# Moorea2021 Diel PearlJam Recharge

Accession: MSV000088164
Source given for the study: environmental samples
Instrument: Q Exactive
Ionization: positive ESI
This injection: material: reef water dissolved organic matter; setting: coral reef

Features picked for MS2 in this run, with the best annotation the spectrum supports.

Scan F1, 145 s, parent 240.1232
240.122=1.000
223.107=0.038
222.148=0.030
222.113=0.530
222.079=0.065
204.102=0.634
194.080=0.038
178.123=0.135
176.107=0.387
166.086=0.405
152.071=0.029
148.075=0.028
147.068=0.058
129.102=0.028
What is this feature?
Likely formula C12H17NO4 ([M+H]+, ion C12H18NO4+).

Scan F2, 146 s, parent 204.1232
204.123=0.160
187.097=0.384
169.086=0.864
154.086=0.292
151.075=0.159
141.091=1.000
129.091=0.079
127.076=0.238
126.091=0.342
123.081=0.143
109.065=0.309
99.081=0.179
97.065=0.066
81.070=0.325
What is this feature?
The ion is C9H18NO4+.

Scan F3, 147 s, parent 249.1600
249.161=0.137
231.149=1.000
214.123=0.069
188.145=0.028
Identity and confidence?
Likely formula C14H20N2O2 ([M+H]+, ion C14H21N2O2+).

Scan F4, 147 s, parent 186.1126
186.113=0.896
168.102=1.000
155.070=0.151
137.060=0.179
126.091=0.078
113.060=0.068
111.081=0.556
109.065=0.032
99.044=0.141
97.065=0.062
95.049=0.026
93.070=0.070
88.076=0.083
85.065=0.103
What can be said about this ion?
The ion is C9H16NO3+.

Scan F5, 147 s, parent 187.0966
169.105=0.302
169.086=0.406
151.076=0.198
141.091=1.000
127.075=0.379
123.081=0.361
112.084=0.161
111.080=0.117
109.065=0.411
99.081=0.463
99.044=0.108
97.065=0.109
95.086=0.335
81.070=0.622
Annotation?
The ion is C9H15O4+.

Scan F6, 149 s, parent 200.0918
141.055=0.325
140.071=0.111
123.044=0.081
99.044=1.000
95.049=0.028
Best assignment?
The ion is C9H14NO4+.

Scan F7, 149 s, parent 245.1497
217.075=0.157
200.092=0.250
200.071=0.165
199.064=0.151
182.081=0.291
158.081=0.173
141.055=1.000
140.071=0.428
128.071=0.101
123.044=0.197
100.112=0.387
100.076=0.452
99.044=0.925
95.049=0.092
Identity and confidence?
The ion is C11H21N2O4+.

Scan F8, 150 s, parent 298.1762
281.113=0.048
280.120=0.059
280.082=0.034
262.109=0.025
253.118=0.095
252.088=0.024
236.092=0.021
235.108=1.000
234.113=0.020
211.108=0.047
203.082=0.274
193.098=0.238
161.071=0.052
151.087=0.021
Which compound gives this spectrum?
Best ion formula, uncertain: C14H24N3O4+.

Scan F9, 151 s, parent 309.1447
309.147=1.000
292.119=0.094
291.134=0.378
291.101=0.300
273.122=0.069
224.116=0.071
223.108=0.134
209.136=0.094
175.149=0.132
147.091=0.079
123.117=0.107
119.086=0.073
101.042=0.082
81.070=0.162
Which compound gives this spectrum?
The ion is C15H21N2O5+.

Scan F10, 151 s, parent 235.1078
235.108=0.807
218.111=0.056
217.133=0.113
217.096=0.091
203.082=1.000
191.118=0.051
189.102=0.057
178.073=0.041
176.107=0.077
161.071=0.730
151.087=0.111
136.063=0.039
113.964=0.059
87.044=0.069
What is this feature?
The ion is C12H15N2O3+.

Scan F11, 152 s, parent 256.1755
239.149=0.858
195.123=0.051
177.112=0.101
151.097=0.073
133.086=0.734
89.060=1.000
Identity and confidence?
[M+NH4]+ of C10H22O6: pentaethylene glycol, OCCOCCOCCOCCOCCO. Likely class: Organooxygen compounds.
Candidates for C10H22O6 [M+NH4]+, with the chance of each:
  pentaethylene glycol, OCCOCCOCCOCCOCCO 0.91
  none of these 0.09

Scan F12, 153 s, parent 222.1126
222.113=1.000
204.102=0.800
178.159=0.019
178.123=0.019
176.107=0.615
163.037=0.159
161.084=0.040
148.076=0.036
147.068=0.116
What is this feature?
Likely formula C12H15NO3 ([M+H]+, ion C12H16NO3+).

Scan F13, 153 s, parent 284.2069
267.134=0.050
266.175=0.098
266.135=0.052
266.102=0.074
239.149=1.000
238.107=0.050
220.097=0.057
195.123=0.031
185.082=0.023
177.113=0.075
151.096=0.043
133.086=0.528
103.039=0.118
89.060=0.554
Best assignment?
Likely formula C12H26O6 ([M+NH4]+, ion C12H30NO6+). Likely class: Organooxygen compounds.
Candidates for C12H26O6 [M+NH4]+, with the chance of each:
  3,6,9,12,15-Pentaoxaheptadecan-1-ol, CCOCCOCCOCCOCCOCCO 0.41
  none of these 0.59

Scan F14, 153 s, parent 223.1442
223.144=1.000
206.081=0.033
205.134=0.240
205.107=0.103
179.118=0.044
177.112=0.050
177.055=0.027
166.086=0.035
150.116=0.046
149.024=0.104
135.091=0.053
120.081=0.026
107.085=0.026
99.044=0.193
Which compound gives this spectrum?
The ion is C12H19N2O2+.

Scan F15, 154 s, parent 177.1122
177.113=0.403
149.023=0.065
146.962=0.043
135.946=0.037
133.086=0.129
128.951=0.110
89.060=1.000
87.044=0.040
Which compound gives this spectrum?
The ion is C8H17O4+.

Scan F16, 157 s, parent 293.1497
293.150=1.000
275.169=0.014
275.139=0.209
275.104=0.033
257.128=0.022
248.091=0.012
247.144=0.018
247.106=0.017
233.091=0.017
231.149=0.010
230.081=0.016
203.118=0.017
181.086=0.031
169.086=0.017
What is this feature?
The ion is C15H21N2O4+.

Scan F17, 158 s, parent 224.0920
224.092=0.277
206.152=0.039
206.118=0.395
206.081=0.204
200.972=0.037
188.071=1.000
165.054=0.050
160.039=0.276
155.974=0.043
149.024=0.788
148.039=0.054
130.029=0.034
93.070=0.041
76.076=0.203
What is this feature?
Likely formula C11H13NO4 ([M+H]+, ion C11H14NO4+). Likely class: Benzene and substituted derivatives.
Candidates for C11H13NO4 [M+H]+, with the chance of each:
  2-(2-hydroxypropylcarbamoyl)benzoic acid, CC(O)CNC(=O)c1ccccc1C(=O)O 0.13
  none of these 0.87

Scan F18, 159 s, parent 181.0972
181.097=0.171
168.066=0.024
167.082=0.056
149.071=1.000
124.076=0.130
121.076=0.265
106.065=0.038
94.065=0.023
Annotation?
The ion is C9H13N2O2+.

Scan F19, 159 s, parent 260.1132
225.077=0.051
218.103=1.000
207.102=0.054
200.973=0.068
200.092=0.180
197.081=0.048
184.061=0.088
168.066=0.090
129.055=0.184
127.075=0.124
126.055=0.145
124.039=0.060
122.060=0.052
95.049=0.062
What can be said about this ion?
The ion is C11H18NO6+.

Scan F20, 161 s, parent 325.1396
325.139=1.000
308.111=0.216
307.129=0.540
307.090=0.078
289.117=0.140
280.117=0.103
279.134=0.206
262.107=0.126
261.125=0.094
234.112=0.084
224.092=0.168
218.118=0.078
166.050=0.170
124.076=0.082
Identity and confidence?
The ion is C15H21N2O6+.

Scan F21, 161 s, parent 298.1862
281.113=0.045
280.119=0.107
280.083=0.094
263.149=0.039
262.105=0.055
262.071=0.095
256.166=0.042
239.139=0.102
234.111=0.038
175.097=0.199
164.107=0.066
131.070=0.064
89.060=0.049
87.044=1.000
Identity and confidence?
Likely formula C12H24O7 ([M+NH4]+, ion C12H28NO7+).

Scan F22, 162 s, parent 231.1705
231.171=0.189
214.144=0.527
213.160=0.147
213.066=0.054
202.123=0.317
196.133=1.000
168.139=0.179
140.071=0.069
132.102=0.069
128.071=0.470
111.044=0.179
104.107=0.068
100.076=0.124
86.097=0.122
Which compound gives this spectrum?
Likely formula C11H22N2O3 ([M+H]+, ion C11H23N2O3+).

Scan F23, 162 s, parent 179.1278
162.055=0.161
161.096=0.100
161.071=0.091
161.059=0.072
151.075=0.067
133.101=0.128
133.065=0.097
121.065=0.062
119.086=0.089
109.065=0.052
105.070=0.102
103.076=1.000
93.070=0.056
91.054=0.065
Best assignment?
Likely formula C8H18O4 ([M+H]+, ion C8H19O4+).
Candidates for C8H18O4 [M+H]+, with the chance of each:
  2-(2-(2-ethoxyethoxy)ethoxy)ethanol, COCCOCCOCCOC 0.13
  3-[3-(2-hydroxyethoxy)propoxy]propan-1-ol, OCCCOCCCOCCO 0.04
  none of these 0.83

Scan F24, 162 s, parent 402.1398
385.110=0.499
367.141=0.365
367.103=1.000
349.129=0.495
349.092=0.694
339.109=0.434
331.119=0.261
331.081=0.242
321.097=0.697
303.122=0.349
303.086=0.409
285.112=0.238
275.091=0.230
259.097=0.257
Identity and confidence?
Likely formula C17H20O10 ([M+NH4]+, ion C17H24NO10+).

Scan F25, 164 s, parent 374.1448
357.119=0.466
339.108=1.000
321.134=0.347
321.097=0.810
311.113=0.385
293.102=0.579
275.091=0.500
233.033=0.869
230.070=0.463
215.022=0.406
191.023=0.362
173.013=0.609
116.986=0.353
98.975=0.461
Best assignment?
The ion is C16H24NO9+.

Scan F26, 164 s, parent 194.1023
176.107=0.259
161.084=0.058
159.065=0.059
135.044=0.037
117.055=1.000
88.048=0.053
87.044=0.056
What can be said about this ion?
Likely formula C7H12O5 ([M+NH4]+, ion C7H16NO5+).
Candidates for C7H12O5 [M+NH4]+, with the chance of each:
  Glyceryl diacetate, CC(=O)OCC(CO)OC(C)=O 0.27
  (3-acetyloxy-2-hydroxypropyl) acetate, CC(=O)OCC(O)COC(C)=O 0.05
  CC(=O)OC(C)C(O)OC(C)=O (in silico) 0.05
  none of these 0.63

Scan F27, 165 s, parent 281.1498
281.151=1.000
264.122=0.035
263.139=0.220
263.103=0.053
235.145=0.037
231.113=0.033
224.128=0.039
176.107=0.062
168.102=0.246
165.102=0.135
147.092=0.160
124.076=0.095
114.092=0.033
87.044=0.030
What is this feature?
Likely formula C14H20N2O4 ([M+H]+, ion C14H21N2O4+).

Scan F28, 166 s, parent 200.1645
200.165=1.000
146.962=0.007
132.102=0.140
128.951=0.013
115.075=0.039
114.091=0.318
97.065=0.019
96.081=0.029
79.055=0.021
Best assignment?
Likely formula C11H21NO2 ([M+H]+, ion C11H22NO2+). Likely class: Fatty Acyls.
Candidates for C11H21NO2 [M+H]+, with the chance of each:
  6-(cyclopentylamino)hexanoic acid, O=C(O)CCCCCNC1CCCC1 0.14
  cyclopentyl 6-aminohexanoate, NCCCCCC(=O)OC1CCCC1 0.03
  none of these 0.83

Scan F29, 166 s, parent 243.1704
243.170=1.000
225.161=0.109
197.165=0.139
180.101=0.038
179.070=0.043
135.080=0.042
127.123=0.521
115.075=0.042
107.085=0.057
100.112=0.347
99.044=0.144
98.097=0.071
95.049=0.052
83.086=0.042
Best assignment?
Likely formula C12H22N2O3 ([M+H]+, ion C12H23N2O3+).

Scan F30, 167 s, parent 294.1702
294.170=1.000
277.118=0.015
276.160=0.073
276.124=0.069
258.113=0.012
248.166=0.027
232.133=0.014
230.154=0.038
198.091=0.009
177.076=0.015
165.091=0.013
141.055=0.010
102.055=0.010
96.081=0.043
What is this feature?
The ion is C16H24NO4+.
